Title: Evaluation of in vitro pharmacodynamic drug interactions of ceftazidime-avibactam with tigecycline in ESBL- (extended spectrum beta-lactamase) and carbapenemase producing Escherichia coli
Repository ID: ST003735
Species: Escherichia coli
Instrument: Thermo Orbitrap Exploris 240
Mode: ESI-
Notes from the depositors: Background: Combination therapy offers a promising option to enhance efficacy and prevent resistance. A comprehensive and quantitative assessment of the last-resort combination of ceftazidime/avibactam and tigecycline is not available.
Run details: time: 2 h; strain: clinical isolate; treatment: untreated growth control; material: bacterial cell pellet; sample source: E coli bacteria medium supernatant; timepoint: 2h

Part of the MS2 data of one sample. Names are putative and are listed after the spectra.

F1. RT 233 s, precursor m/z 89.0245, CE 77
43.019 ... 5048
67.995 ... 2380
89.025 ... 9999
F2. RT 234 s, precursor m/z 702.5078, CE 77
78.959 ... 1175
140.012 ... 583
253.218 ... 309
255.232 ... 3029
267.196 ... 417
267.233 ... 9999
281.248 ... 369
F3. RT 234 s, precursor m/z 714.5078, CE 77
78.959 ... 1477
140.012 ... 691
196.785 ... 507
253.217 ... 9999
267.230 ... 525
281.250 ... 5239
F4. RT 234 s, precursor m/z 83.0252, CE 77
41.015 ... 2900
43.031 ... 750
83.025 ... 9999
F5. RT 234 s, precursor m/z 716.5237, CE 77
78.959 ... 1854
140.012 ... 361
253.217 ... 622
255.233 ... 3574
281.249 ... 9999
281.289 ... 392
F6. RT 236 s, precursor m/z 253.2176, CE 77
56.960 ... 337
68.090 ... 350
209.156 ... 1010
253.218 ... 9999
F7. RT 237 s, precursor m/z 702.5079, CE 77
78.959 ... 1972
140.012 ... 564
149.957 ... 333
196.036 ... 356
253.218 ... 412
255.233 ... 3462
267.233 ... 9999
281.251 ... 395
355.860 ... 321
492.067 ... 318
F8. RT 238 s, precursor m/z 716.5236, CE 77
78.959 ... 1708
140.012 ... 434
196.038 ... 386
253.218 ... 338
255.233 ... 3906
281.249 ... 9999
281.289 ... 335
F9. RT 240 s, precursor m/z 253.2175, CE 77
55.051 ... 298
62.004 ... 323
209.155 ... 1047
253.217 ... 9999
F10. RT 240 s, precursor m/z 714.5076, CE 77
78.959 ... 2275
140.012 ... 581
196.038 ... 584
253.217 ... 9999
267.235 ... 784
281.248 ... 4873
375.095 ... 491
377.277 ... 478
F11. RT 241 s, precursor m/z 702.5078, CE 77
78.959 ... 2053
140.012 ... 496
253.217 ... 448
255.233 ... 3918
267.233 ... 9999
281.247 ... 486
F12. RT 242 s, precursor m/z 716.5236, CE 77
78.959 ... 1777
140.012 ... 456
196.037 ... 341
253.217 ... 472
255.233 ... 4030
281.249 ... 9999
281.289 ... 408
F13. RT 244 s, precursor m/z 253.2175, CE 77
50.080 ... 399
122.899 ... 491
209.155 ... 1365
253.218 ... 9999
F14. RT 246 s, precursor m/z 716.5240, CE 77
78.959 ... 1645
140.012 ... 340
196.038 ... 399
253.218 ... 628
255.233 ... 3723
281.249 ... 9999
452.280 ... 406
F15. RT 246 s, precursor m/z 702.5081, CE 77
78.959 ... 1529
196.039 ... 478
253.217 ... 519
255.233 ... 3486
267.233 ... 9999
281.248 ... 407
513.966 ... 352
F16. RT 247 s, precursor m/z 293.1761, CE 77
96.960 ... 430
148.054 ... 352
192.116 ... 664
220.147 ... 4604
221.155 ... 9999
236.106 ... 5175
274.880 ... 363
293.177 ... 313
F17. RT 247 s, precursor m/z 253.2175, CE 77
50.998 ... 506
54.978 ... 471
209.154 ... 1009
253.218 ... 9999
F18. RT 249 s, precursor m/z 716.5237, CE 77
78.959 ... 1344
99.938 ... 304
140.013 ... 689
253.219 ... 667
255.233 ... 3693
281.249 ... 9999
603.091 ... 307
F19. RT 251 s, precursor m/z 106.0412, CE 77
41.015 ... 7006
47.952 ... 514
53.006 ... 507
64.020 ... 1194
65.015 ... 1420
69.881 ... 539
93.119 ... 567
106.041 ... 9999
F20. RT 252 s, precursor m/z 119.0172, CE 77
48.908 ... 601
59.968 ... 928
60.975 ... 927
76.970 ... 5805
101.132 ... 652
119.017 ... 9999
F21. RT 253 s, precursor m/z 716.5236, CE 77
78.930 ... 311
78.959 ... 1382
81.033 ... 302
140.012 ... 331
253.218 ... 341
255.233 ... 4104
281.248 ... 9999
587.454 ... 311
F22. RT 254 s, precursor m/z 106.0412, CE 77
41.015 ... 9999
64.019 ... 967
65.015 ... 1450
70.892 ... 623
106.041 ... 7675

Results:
F1 (89.0245): The ion is C3H5O3-.
Peak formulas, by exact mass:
  43.019 C2H3O- (loss of CH2O2)
  89.025 precursor
F2 (702.5078): Level 3: PE 16:0_17:1 | C38H74NO8P | [M-H]-.
Peak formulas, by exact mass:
  78.959 O3P-
  140.012 C2H7NO4P-
  255.232 C16H31O2-
  267.196 C16H27O3-
  267.233 C17H31O2-
F3 (714.5078): Fragments are those of a phosphatidylethanolamine. Mass fits PE 16:1_18:1, C39H74NO8P, as [M-H]-.
Peak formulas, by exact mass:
  78.959 O3P-
  140.012 C2H7NO4P-
  253.217 C16H29O2-
  281.250 C18H33O2-
F4 (83.0252): The ion is C3H3N2O-. (p = 1.00)
F5 (716.5237): Fragments are those of a phosphatidylethanolamine. Mass fits PE 16:0_18:1, C39H76NO8P, as [M-H]-.
Peak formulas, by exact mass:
  78.959 O3P-
  253.217 C16H29O2-
  255.233 C16H31O2-
  281.249 C18H33O2-
F6 (253.2176): The ion is C16H29O2-. Possibly formed in the source. (p = 0.98).
Peak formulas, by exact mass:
  209.156 C13H21O2- (loss of C3H8)
  253.218 precursor
F7 (702.5079): phosphatidylethanolamine; PE 16:0_17:1; C38H74NO8P; [M-H]-.
Peak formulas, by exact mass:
  78.959 O3P-
  140.012 C2H7NO4P-
  253.218 C16H29O2-
  255.233 C16H31O2-
  267.233 C17H31O2-
F8 (716.5236): Lipid: PE 16:0_18:1 (C39H76NO8P, [M-H]-).
Peak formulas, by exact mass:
  78.959 O3P-
  140.012 C2H7NO4P-
  255.233 C16H31O2-
  281.249 C18H33O2-
F9 (253.2175): The ion is C16H29O2-. Possibly formed in the source.
Peak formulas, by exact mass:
  209.155 C13H21O2- (loss of C3H8)
  253.217 precursor
F10 (714.5076): Lipid: PE 16:1_18:1 (C39H74NO8P, [M-H]-).
Peak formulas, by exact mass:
  78.959 O3P-
  140.012 C2H7NO4P-
  196.038 C5H11NO5P-
  253.217 C16H29O2-
  281.248 C18H33O2-
F11 (702.5078): [M-H]- of PE 16:0_17:1, C38H74NO8P (rule-based lipid annotation). Double-bond positions are not determined.
Peak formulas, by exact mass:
  78.959 O3P-
  140.012 C2H7NO4P-
  253.217 C16H29O2-
  255.233 C16H31O2-
  267.233 C17H31O2-
F12 (716.5236): Head-group and chain ions give phosphatidylethanolamine: PE 16:0_18:1, C39H76NO8P, [M-H]-. Chain lengths come from the fragments; sn-positions and double-bond positions are open.
Peak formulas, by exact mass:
  78.959 O3P-
  140.012 C2H7NO4P-
  253.217 C16H29O2-
  255.233 C16H31O2-
  281.249 C18H33O2-
F13 (253.2175): The ion is C16H29O2-. Possibly formed in the source. (p = 1.00).
Peak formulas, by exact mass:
  209.155 C13H21O2- (loss of C3H8)
  253.218 precursor
F14 (716.5240): Lipid: PE 16:0_18:1 (C39H76NO8P, [M-H]-). Double-bond positions are not determined.
Peak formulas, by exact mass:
  78.959 O3P-
  253.218 C16H29O2-
  255.233 C16H31O2-
  281.249 C18H33O2-
  452.280 C21H43NO7P-
F15 (702.5081): Lipid: PE 16:0_17:1 (C38H74NO8P, [M-H]-). Double-bond positions are not determined.
Peak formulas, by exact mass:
  78.959 O3P-
  253.217 C16H29O2-
  255.233 C16H31O2-
  267.233 C17H31O2-
  281.248 C18H33O2-
F16 (293.1761): The ion is best explained as C17H25O4-.
Peak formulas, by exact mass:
  220.147 C14H20O2-•
  221.155 C14H21O2- (loss of C3H4O2)
  236.106 C13H16O4-•
  293.177 precursor
F17 (253.2175): The ion is C16H29O2-. Possibly formed in the source. (p = 0.98).
Peak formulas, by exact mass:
  209.154 C13H21O2- (loss of C3H8)
  253.218 precursor
F18 (716.5237): phosphatidylethanolamine; PE 16:0_18:1; C39H76NO8P; [M-H]-.
Peak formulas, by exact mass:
  78.959 O3P-
  140.013 C2H7NO4P-
  255.233 C16H31O2-
  281.249 C18H33O2-
F19 (106.0412): C5H4N3-; most likely C5H5N3 as [M-H]-. No structure assigned.
Candidates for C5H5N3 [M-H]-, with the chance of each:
  5-ethynyl-1H-imidazol-2-amine, C#Cc1cnc(N)[nH]1: 11%
  CC(CC#N)=NC#N (in silico): 4%
  not listed: 85%
Peak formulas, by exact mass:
  64.020 C4H2N- (loss of CH2N2)
  65.015 C3HN2- (loss of C2H3N)
  106.041 precursor
F20 (119.0172): Ion formula probably C4H7O2S-.
Peak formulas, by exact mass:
  60.975 CHOS- (loss of C3H6O)
  76.970 CHO2S- (loss of C3H6)
  119.017 precursor
F21 (716.5236): Lipid: PE 16:0_18:1 (C39H76NO8P, [M-H]-).
Peak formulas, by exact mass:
  78.959 O3P-
  255.233 C16H31O2-
  281.248 C18H33O2-
F22 (106.0412): C5H4N3-; most likely C5H5N3 as [M-H]-. No structure assigned.
Candidates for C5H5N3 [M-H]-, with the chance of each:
  5-ethynyl-1H-imidazol-2-amine, C#Cc1cnc(N)[nH]1: 11%
  CC(CC#N)=NC#N (in silico): 4%
  not listed: 85%
Peak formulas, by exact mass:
  64.019 C4H2N- (loss of CH2N2)
  65.015 C3HN2- (loss of C2H3N)
  106.041 precursor
